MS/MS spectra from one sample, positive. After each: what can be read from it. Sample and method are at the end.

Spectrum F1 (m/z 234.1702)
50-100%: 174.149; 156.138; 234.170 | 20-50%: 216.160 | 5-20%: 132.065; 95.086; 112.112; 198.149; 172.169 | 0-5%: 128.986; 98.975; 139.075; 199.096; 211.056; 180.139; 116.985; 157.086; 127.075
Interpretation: C11H24NO4+; most likely C11H23NO4 as [M+H]+. No structure assigned. Retention 1.9 min.
Peak formulas, by exact mass: m/z 95.086 C7H11+ (C4H13NO4 lost) | m/z 112.112 C7H14N+ (C4H10O4 lost) | m/z 132.065 C5H10NO3+ (C6H14O lost) | m/z 156.138 C9H18NO+ (C2H6O3 lost) | m/z 172.169 C10H22NO+ (CH2O3 lost) | m/z 174.149 C9H20NO2+ (C2H4O2 lost) | m/z 198.149 C11H20NO2+ (2 H2O lost) | m/z 216.160 C11H22NO3+ (H2O lost) | m/z 234.170 C11H24NO4+ precursor
Candidates for C11H23NO4 [M+H]+, with the chance of each: CCCCCC(O)C(CC(=O)O)NCCO (in silico) 0.10 | not listed 0.90

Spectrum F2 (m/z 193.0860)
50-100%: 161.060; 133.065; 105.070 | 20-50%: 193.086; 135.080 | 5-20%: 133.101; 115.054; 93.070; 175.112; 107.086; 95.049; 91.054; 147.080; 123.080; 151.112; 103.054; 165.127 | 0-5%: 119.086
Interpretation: The ion is C11H13O3+. Retention 2.0 min.
Peak formulas, by exact mass: m/z 91.054 C7H7+ (C4H6O3 lost) | m/z 93.070 C7H9+ (C4H4O3 lost) | m/z 95.049 C6H7O+ (C5H6O2 lost) | m/z 103.054 C8H7+ (C3H6O3 lost) | m/z 105.070 C8H9+ (C3H4O3 lost) | m/z 107.086 C8H11+ (C3H2O3 lost) | m/z 115.054 C9H7+ (C2H6O3 lost) | m/z 119.086 C9H11+ (C2H2O3 lost) | m/z 133.065 C9H9O+ (C2H4O2 lost) | m/z 147.080 C10H11O+ (CH2O2 lost) | m/z 161.060 C10H9O2+ (CH4O lost) | m/z 193.086 C11H13O3+ precursor

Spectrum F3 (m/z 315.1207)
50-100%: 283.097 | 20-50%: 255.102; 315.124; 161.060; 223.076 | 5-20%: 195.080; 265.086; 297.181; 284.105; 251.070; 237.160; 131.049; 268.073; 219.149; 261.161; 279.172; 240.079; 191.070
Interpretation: The ion is C18H19O5+. Retention 1.8 min.
Peak formulas, by exact mass: m/z 131.049 C9H7O+ (C9H12O4 lost) | m/z 161.060 C10H9O2+ (C8H10O3 lost) | m/z 191.070 C11H11O3+ (C7H8O2 lost) | m/z 195.080 C14H11O+ (C4H8O4 lost) | m/z 223.076 C15H11O2+ (C3H8O3 lost) | m/z 251.070 C16H11O3+ (C2H8O2 lost) | m/z 255.102 C16H15O3+ (C2H4O2 lost) | m/z 265.086 C17H13O3+ (CH6O2 lost) | m/z 283.097 C17H15O4+ (CH4O lost) | m/z 284.105 C17H16O4+• | m/z 315.124 C18H19O5+ precursor

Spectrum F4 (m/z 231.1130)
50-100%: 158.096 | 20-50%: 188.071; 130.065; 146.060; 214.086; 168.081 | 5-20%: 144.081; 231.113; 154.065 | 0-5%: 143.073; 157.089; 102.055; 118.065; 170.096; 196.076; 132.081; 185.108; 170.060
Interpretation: [M+H]+ of Tetrahydroharman-3-carboxylic acid (C13H14N2O2); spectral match. C1(C)NC(C(=O)O)Cc2c1[nH]c1ccccc21. Compound class: Alkaloids and derivatives > Harmala alkaloids. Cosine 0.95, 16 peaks. Retention 1.9 min.
Peak formulas, by exact mass: m/z 102.055 C4H8NO2+ (C9H7N lost) | m/z 118.065 C8H8N+ (C5H7NO2 lost) | m/z 130.065 C9H8N+ indolylmethyl (quinolinium) | m/z 132.081 C9H10N+ (C4H5NO2 lost) | m/z 144.081 C10H10N+ (C3H5NO2 lost) | m/z 146.060 C9H8NO+ (C4H7NO lost) | m/z 154.065 C11H8N+ (C2H7NO2 lost) | m/z 158.096 C11H12N+ (C2H3NO2 lost) | m/z 168.081 C12H10N+ (CH5NO2 lost) | m/z 170.060 C11H8NO+ (C2H7NO lost) | m/z 170.096 C12H12N+ (CH3NO2 lost) | m/z 185.108 C12H13N2+ (CH2O2 lost) | m/z 188.071 C11H10NO2+ (C2H5N lost) | m/z 196.076 C13H10NO+ (H2O + NH3 lost) | m/z 214.086 C13H12NO2+ (NH3 lost) | m/z 231.113 C13H15N2O2+ precursor

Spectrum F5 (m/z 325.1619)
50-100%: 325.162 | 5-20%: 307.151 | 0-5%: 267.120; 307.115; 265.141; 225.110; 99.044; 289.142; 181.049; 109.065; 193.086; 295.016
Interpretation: C15H26NaO6+; most likely C15H26O6 as [M+Na]+. No structure assigned. Retention 2.0 min.
Peak formulas, by exact mass: m/z 99.044 C5H7O2+ | m/z 109.065 C7H9O+ | m/z 225.110 C10H18NaO4+ (C5H8O2 lost) | m/z 265.141 C13H22NaO4+ (C2H4O2 lost) | m/z 267.120 C12H20NaO5+ (C3H6O lost) | m/z 307.151 C15H24NaO5+ (H2O lost) | m/z 325.162 C15H26NaO6+ precursor

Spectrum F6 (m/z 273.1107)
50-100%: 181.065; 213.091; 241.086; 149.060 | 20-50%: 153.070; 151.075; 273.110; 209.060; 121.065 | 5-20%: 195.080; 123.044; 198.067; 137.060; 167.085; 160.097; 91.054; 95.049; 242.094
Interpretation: C16H17O4+; most likely C16H16O4 as [M+H]+. No structure assigned. Class: Stilbenes. Retention 2.0 min.
Peak formulas, by exact mass: m/z 91.054 C7H7+ (C9H10O4 lost) | m/z 95.049 C6H7O+ (C10H10O3 lost) | m/z 121.065 C8H9O+ (C8H8O3 lost) | m/z 123.044 C7H7O2+ (C9H10O2 lost) | m/z 137.060 C8H9O2+ (C8H8O2 lost) | m/z 149.060 C9H9O2+ (C7H8O2 lost) | m/z 151.075 C9H11O2+ (C7H6O2 lost) | m/z 153.070 C12H9+ (C4H8O4 lost) | m/z 167.085 C13H11+ (C3H6O4 lost) | m/z 181.065 C13H9O+ (C3H8O3 lost) | m/z 195.080 C14H11O+ (C2H6O3 lost) | m/z 198.067 C13H10O2+• | m/z 209.060 C14H9O2+ (C2H8O2 lost) | m/z 213.091 C14H13O2+ (C2H4O2 lost) | m/z 241.086 C15H13O3+ (CH4O lost) | m/z 273.110 C16H17O4+ precursor
Candidates for C16H16O4 [M+H]+, with the chance of each: 3,3'-dimethoxystilbene-4,4'-diol, COc1cc(C=Cc2ccc(O)c(OC)c2)ccc1O 0.09 | COc1ccc(C=Cc2ccc(OC)c(O)c2)cc1O 0.07 | not listed 0.84

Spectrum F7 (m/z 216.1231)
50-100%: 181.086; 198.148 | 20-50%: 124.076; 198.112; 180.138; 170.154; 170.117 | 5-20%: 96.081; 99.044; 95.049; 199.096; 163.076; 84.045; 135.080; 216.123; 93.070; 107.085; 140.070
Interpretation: The ion is C10H18NO4+. Retention 2.1 min.
Peak formulas, by exact mass: m/z 84.045 C4H6NO+ (C6H12O3 lost) | m/z 93.070 C7H9+ (C3H9NO4 lost) | m/z 95.049 C6H7O+ (C4H11NO3 lost) | m/z 96.081 C6H10N+ (C4H8O4 lost) | m/z 99.044 C5H7O2+ (C5H11NO2 lost) | m/z 107.085 C8H11+ (C2H7NO4 lost) | m/z 124.076 C7H10NO+ (C3H8O3 lost) | m/z 140.070 C7H10NO2+ (C3H8O2 lost) | m/z 163.076 C10H11O2+ (2 H2O + NH3 lost) | m/z 170.117 C9H16NO2+ (CH2O2 lost) | m/z 181.086 C10H13O3+ (H2O + NH3 lost) | m/z 198.112 C10H16NO3+ (H2O lost) | m/z 199.096 C10H15O4+ (NH3 lost) | m/z 216.123 C10H18NO4+ precursor

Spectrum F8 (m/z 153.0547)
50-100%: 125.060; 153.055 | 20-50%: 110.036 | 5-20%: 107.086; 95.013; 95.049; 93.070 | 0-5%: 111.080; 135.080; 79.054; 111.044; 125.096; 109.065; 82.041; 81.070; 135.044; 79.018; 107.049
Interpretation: The ion is C8H9O3+. Retention 1.9 min.
Peak formulas, by exact mass: m/z 95.013 C5H3O2+ (C3H6O lost) | m/z 95.049 C6H7O+ (C2H2O2 lost) | m/z 110.036 C6H6O2+• | m/z 125.060 C7H9O2+ (CO lost) | m/z 153.055 C8H9O3+ precursor

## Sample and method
Organism listed for the study: Homo sapiens
Instrument: Q Exactive
Preparation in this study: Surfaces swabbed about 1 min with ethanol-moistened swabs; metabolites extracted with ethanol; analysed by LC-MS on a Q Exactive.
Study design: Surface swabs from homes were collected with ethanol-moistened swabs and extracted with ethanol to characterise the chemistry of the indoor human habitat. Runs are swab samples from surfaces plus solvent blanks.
Sample: setting: house; material: surface swab; extract: ethanol
Study: Homechem LCMS data
Accession: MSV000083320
